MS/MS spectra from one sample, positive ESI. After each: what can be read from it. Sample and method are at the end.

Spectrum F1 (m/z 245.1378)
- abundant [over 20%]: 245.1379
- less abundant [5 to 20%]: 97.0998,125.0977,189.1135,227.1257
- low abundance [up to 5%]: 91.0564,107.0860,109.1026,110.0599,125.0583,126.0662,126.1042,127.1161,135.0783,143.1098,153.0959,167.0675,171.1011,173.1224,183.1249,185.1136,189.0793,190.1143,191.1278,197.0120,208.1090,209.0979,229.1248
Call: Composition C12H21O5+; not identified further. Estimated probability 0.99. Retention time: 3.0 min.

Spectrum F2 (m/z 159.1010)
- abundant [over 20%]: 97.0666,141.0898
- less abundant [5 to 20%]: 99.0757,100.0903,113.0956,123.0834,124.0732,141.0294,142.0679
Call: Likely formula C8H14O3 ([M+H]+, ion C8H15O3+). Estimated probability 0.97. Retention time: 1.6 min.
Structure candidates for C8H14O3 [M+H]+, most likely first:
- 7-keto-n-caprylic acid, CC(=O)CCCCCC(=O)O, p=0.10
- something else, p=0.90

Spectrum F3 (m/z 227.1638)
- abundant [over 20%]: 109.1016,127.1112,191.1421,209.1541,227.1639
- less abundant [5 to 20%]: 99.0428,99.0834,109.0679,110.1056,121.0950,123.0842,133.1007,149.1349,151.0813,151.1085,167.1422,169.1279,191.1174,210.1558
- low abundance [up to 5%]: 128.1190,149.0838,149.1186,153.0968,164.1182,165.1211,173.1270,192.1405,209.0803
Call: Likely formula C13H22O3 ([M+H]+, ion C13H23O3+). Estimated probability 0.96. Retention time: 3.0 min.
Structure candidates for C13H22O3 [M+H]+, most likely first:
- 6,6-dimethyl-2,5,10-undecanetrione, CC(=O)CCCC(C)(C)C(=O)CCC(C)=O, p=0.24
- something else, p=0.76

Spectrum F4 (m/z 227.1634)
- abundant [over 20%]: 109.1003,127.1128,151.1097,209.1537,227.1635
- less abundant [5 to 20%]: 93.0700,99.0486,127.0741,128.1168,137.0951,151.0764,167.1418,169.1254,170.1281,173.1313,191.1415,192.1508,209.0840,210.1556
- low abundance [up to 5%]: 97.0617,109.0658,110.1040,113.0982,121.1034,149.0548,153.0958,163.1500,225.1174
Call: Likely formula C13H22O3 ([M+H]+, ion C13H23O3+). Estimated probability 0.92. Retention time: 2.9 min.

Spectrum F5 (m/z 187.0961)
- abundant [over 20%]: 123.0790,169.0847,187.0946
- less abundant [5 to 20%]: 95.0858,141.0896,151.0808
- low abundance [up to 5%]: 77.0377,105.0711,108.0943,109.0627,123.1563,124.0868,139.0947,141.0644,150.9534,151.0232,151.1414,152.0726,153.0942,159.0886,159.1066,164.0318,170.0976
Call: Likely formula C9H14O4 ([M+H]+, ion C9H15O4+). Estimated probability 0.90. Retention time: 2.4 min.

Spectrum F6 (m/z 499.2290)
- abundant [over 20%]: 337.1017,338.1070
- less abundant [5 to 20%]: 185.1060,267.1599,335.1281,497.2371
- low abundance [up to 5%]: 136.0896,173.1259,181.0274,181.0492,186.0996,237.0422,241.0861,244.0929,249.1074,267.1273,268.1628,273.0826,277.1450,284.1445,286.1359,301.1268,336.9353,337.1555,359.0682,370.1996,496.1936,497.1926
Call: Likely formula C13H18O4 ([2M+Na]+, ion C26H36NaO8+). Class: Benzene and substituted derivatives. This ion alone may not settle the call. Estimated probability 0.92. Retention time: 3.0 min.

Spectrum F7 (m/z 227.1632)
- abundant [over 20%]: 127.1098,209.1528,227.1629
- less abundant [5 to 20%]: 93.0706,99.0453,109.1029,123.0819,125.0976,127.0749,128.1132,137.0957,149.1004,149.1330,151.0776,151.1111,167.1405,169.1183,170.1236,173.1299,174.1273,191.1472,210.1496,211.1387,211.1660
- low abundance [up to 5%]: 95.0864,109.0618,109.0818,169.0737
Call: Likely formula C13H22O3 ([M+H]+, ion C13H23O3+). Estimated probability 0.92. Retention time: 2.9 min.

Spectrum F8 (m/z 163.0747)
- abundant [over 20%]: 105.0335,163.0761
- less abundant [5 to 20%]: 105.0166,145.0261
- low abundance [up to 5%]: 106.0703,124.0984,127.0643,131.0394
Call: Likely formula C10H10O2 ([M+H]+, ion C10H11O2+). Estimated probability 0.95. Retention time: 2.5 min.
Structure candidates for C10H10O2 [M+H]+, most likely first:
- Benzoylacetone, CC(=O)CC(=O)c1ccccc1, p=0.27
- Allyl benzoate, C=CCOC(=O)c1ccccc1, p=0.12
- 1-(7-methoxycyclohepta-1,3,4,6-tetraen-1-yl)ethanone, COC1=CC=C=CC=C1C(C)=O, p=0.08
- something else, p=0.53

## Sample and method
Source: Homo sapiens
Acquired on: maXis
Study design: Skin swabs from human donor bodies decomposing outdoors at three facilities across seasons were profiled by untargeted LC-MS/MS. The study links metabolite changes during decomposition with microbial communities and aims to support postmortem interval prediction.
Extract: 80% methanol
Material: skin swab
Clinical group: deceased
Method: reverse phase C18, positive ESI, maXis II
Treatment: decomposition of donor body outdoors
Title: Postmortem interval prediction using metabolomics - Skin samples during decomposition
